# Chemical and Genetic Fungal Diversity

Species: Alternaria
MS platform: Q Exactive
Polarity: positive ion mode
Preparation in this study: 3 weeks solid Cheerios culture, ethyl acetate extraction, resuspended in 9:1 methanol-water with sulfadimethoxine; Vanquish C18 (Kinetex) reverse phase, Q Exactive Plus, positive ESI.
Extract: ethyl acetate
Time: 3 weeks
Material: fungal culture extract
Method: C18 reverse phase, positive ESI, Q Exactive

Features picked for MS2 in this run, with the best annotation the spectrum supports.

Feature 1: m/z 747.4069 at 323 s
[163.0365, 8] "C7H8NaO3+",[245.1512, 25] "C14H22NaO2+",[385.1982, 100] "C21H30NaO5+",[386.2018, 13]
Which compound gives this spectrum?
Composition C42H60NaO10+; not identified further. Class: Naphthopyrans.

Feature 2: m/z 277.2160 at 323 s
[67.0544, 12] "C5H7+",[81.0699, 18] "C6H9+",[93.0699, 23] "C7H9+",[95.0856, 18] "C7H11+",[105.0699, 9] "C8H9+",[107.0856, 14] "C8H11+",
[119.0856, 12] "C9H11+",[121.1012, 18],[123.1168, 10] "C9H15+",[133.1013, 16] "C10H13+",[135.1169, 10] "C10H15+",[147.1169, 16] "C11H15+",
[149.1325, 12] "C11H17+",[207.1380, 14] "C13H19O2+ (loss of C5H10)",[217.1951, 22] "C16H25+ (loss of C2H4O2)",[241.1950, 11] "C18H25+ (loss of 2 H2O)",[259.2057, 13] "C18H27O+ (loss of H2O)",[277.2162, 100] "C18H29O2+ (precursor)"
Annotation?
Composition C18H29O2+; not identified further. Class: Fatty Acyls.

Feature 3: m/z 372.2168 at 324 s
[95.0856, 3],[138.0550, 100] "C7H8NO2+",[139.0584, 4],[140.0706, 8] "C7H10NO2+",[182.0813, 27] "C9H12NO3+",[273.0757, 6],
[300.1957, 13] "C19H26NO2+ (loss of C3H4O2)",[328.1909, 6] "C20H26NO3+ (loss of C2H4O)",[344.2218, 21] "C21H30NO3+ (loss of CO)",[372.2159, 7] "C22H30NO4+ (precursor)"
Best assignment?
Composition C22H30NO4+; not identified further.

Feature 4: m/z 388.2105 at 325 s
[100.0393, 18] "C4H6NO2+",[126.0549, 24] "C6H8NO2+",[138.0550, 23] "C7H8NO2+",[144.0655, 34] "C6H10NO3+",[152.0705, 40] "C8H10NO2+",[154.0498, 16] "C7H8NO3+",
[159.1167, 20] "C12H15+",[163.1481, 17] "C12H19+",[173.1325, 60] "C13H17+",[180.0655, 50] "C9H10NO3+",[199.1481, 73] "C15H19+",[245.1528, 15] "C16H21O2+",
[298.1800, 41] "C19H24NO2+ (loss of C3H6O3)",[324.1956, 37] "C21H26NO2+ (loss of CH2O2 + H2O)",[342.2061, 100] "C21H28NO3+ (loss of CH2O2)",[343.2094, 15],[370.2010, 23] "C22H28NO4+ (loss of H2O)",[388.2102, 44] "C22H30NO5+ (precursor)"
What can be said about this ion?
C22H30NO5+; most likely C22H29NO5 as [M+H]+. No structure assigned.

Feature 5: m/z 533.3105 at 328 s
[67.0544, 30] "C5H7+",[81.0700, 17] "C6H9+",[85.0648, 69] "C5H9O+",[95.0492, 39] "C6H7O+",[95.0856, 19] "C7H11+",[105.0699, 23] "C8H9+",
[113.0597, 91] "C6H9O2+",[142.0265, 41] "C6H6O4+•",[184.0734, 19] "C9H12O4+•",[189.1638, 22] "C14H21+",[269.1899, 52] "C19H25O+",[299.2368, 38] "C21H31O+",
[411.2891, 77] "C27H39O3+",[457.2587, 41] "C27H37O6+ (loss of C3H8O2)",[493.2543, 23],[515.0994, 27],[515.3003, 100] "C30H43O7+ (loss of H2O)",[533.3118, 52] "C30H45O8+ (precursor)"
Annotation?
Composition C30H45O8+; not identified further.

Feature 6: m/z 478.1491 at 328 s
[206.1023, 11],[255.0654, 8] "C15H11O4+",[272.0919, 7] "C15H14NO4+",[382.1073, 7] "C24H16NO4+ (loss of C2H8O4)",[396.0861, 28] "C24H14NO5+ (loss of C2H10O3)",[400.1177, 17] "C24H18NO5+ (loss of C2H6O3)",
[410.1021, 52] "C25H16NO5+ (loss of CH8O3)",[411.1083, 22],[414.1396, 9],[428.1126, 79] "C25H18NO6+ (loss of CH6O2)",[429.1184, 28],[438.2249, 12],
[442.1311, 24],[446.1239, 13] "C25H20NO7+ (loss of CH4O)",[460.1421, 74],[460.3255, 14],[461.1493, 12],[478.1500, 100] "C26H24NO8+ (precursor)"
Annotation?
C26H24NO8+; most likely C26H23NO8 as [M+H]+. No structure assigned.

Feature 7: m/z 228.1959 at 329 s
[55.0546, 15] "C4H7+",[67.0544, 27] "C5H7+",[69.0700, 21] "C5H9+",[81.0699, 39] "C6H9+",[83.0855, 45] "C6H11+",[93.0700, 10] "C7H9+",
[95.0855, 100] "C7H11+",[97.1012, 34] "C7H13+",[109.1012, 69] "C8H13+",[111.0805, 11] "C7H11O+",[119.0856, 16] "C9H11+",[133.1012, 20] "C10H13+ (loss of C3H13NO2)",
[147.1168, 11] "C11H15+ (loss of C2H11NO2)",[151.1482, 13] "C11H19+ (loss of C2H7NO2)",[175.1482, 77] "C13H19+ (loss of 2 H2O + NH3)",[193.1588, 38] "C13H21O+ (loss of H2O + NH3)",[211.1693, 14] "C13H23O2+ (loss of NH3)",[228.1959, 19] "C13H26NO2+ (precursor)"
Identity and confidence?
Composition C13H26NO2+; not identified further. Class: Fatty Acyls.

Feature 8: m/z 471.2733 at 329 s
[57.0702, 13] "C4H9+",[81.0699, 15] "C6H9+",[93.0699, 14] "C7H9+",[95.0856, 17] "C7H11+",[99.0805, 14] "C6H11O+",[107.0856, 22] "C8H11+",
[121.1012, 14],[135.1169, 100] "C10H15+",[139.0754, 24] "C8H11O2+",[149.1326, 12] "C11H17+",[177.1274, 21] "C12H17O+",[195.1380, 51] "C12H19O2+",
[231.1378, 10] "C15H19O2+",[245.1169, 14] "C15H17O3+",[365.1745, 12],[435.2516, 11],[453.2575, 13],[471.2735, 19] "C28H39O6+ (precursor)"
Which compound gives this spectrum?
Composition C28H39O6+; not identified further.
